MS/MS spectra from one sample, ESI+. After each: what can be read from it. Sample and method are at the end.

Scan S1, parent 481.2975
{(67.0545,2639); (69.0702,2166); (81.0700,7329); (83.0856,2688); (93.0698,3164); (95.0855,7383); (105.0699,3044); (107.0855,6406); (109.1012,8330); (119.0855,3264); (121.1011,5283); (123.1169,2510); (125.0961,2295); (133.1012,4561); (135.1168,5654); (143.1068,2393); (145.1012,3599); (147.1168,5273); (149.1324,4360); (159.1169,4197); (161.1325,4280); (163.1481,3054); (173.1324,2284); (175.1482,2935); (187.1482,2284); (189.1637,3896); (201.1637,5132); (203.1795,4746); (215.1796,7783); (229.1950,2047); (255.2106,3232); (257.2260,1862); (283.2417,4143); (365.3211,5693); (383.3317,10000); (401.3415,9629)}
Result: Best ion formula, uncertain: C27H45O5S+. tR 287 s.

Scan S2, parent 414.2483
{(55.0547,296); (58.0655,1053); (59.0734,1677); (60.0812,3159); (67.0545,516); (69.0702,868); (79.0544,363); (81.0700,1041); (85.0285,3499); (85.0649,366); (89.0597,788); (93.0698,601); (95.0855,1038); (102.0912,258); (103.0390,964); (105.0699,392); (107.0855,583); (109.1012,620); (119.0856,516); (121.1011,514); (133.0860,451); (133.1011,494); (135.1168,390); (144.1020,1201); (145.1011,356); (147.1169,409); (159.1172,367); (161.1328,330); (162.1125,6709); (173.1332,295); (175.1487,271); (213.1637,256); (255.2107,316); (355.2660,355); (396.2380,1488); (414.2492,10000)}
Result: C21H36NO7+; most likely C21H35NO7 as [M+H]+. No structure assigned. tR 291 s.

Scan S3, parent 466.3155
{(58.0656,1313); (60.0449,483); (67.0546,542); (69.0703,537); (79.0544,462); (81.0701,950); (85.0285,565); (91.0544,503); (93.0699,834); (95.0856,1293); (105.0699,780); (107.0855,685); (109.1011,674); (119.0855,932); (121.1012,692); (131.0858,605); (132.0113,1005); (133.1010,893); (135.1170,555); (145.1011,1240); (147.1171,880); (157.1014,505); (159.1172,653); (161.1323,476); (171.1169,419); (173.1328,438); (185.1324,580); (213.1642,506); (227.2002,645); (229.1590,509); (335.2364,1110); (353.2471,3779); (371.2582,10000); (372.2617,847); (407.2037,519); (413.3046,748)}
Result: C26H44NO6+; most likely C26H40O6 as [M+NH4]+. No structure assigned. tR 293 s.

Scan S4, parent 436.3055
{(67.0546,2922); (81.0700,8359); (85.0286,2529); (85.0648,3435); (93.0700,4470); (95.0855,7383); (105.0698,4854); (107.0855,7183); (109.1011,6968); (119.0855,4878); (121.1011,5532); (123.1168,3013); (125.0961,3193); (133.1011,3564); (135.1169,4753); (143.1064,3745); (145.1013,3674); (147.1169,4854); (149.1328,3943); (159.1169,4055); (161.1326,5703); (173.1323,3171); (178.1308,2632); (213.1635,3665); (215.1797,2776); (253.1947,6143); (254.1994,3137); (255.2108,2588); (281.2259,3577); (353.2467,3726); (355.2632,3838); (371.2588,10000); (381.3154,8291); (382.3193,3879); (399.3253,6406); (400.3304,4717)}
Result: Composition C25H42NO5+; not identified further. tR 293 s.

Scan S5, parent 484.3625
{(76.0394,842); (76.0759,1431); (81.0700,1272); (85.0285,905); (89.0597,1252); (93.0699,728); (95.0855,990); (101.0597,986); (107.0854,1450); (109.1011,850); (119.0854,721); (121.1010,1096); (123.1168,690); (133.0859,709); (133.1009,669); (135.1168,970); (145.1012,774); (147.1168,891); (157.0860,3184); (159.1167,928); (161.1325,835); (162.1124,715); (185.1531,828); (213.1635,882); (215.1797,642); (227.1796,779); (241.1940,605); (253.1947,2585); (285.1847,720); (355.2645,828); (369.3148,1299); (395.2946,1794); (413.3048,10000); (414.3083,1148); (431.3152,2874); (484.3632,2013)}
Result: Composition C27H50NO6+; not identified further. tR 294 s.

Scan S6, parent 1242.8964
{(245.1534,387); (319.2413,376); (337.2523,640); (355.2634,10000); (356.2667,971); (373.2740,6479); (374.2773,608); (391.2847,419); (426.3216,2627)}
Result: Unassigned. tR 296 s.

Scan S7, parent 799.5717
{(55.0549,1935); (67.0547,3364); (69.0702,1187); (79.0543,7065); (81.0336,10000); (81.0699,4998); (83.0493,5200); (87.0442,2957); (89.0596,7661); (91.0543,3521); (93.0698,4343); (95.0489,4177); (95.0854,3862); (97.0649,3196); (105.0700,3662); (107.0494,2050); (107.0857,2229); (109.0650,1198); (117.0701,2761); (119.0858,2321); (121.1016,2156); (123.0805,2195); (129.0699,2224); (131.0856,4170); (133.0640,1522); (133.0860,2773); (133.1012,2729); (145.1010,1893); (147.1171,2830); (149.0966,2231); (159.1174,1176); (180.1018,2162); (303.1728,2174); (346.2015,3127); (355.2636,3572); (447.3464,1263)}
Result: Composition C48H79O9+; not identified further. Another ion of the same compound would help confirm this. tR 297 s.

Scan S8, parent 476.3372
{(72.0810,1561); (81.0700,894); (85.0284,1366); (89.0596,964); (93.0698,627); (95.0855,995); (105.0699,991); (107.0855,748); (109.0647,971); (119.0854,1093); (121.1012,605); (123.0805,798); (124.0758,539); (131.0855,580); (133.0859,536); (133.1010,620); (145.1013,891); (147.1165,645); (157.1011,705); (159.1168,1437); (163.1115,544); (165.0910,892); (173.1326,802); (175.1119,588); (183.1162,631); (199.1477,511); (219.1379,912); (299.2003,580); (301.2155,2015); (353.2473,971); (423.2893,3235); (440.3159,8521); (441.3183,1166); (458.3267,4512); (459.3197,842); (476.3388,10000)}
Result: Composition C28H46NO5+; not identified further. tR 297 s.

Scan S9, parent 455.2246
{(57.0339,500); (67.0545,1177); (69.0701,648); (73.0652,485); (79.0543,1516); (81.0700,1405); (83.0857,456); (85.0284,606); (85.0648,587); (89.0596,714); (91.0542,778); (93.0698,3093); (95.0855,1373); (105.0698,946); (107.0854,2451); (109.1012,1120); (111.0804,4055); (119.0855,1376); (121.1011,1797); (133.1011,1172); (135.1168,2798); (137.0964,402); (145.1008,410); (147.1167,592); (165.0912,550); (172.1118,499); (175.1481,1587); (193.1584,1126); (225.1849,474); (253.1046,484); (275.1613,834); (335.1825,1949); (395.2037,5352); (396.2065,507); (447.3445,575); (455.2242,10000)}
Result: C21H36NaO9+; most likely C21H36O9 as [M+Na]+. No structure assigned. tR 298 s.

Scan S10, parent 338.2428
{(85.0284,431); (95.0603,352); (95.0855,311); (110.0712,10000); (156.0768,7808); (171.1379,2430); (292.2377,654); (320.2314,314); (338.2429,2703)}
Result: Level 2: C18H31N3O3 | [M+H]+ | CCCCCCCCCCCC(=O)NC(Cc1c[nH]cn1)C(=O)O Could also be His-C12:0. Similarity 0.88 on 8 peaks. tR 307 s.

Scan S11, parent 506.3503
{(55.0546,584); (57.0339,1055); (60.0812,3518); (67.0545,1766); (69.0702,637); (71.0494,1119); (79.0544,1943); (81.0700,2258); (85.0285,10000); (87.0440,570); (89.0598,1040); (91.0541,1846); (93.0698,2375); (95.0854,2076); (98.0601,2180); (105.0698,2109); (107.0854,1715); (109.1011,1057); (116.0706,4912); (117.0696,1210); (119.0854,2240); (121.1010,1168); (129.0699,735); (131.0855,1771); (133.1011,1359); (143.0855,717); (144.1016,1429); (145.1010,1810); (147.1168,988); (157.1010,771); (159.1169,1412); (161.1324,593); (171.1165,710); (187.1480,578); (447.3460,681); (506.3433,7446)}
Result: Unassigned. tR 308 s.

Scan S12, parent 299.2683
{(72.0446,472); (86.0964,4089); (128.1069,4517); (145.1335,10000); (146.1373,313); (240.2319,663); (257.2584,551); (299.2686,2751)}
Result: C17H35N2O2+; most likely C17H34N2O2 as [M+H]+. No structure assigned. tR 310 s.
Structure candidates for C17H34N2O2 [M+H]+, most likely first: CCCCCCCCCC(=O)NCCCCCNC(C)=O (in silico) (0.22) | other (0.78)

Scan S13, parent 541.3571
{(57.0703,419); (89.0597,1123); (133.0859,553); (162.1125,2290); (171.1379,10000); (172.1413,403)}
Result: Composition C26H53O11+; not identified further. tR 313 s.

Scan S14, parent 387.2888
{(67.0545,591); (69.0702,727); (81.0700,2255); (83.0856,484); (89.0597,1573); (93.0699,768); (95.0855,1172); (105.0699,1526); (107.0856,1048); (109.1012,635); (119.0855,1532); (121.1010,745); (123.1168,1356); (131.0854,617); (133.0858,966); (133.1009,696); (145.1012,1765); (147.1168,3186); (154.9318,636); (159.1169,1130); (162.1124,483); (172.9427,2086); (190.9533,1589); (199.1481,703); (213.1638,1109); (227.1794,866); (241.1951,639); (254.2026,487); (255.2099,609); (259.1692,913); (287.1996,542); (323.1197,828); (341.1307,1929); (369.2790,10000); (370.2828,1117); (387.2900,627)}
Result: Composition C25H39O3+; not identified further. tR 313 s.

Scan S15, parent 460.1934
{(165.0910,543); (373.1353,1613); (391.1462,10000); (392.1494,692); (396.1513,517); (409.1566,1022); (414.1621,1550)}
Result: No confident match or formula. tR 313 s.

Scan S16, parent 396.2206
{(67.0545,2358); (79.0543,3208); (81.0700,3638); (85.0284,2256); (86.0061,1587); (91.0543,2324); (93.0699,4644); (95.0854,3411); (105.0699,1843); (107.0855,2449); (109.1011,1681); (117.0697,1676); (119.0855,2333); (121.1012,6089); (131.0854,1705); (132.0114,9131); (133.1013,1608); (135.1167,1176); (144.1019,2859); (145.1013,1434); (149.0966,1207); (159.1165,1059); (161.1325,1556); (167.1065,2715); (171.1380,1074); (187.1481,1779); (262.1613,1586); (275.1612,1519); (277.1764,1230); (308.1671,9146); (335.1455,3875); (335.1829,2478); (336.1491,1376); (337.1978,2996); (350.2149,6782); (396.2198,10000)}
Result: C21H34NO4S+; most likely C21H33NO4S as [M+H]+. No structure assigned. Likely class: Carboxylic acids and derivatives. tR 316 s.

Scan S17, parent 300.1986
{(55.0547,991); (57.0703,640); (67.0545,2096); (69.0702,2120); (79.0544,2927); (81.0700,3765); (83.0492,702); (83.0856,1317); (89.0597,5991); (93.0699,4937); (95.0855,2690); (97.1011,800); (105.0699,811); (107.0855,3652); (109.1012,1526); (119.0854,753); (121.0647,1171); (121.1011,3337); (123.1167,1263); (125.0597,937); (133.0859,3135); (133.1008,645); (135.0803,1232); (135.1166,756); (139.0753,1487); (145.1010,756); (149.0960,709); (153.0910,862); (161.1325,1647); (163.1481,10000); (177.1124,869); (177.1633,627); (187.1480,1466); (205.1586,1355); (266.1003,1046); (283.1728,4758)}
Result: Composition C16H30NO2S+; not identified further. tR 319 s.

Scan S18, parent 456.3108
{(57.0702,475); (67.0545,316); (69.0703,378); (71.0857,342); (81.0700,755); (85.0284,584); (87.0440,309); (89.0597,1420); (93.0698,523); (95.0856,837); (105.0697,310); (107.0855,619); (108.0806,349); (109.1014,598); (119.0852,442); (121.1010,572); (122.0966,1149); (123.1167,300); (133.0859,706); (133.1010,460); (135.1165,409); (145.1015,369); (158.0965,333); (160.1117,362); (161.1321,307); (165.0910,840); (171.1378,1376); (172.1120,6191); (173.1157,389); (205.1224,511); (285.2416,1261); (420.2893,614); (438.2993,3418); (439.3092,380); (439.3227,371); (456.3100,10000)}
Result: Composition C28H42NO4+; not identified further. tR 321 s.

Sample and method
Species: Homo sapiens
Mass spectrometer: Q Exactive
Study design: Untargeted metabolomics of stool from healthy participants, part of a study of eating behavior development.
Material: stool
Method: C18 RP-UHPLC, Q Exactive, positive mode
Clinical group: healthy
Extract: ethanol-water (9:1)
Title: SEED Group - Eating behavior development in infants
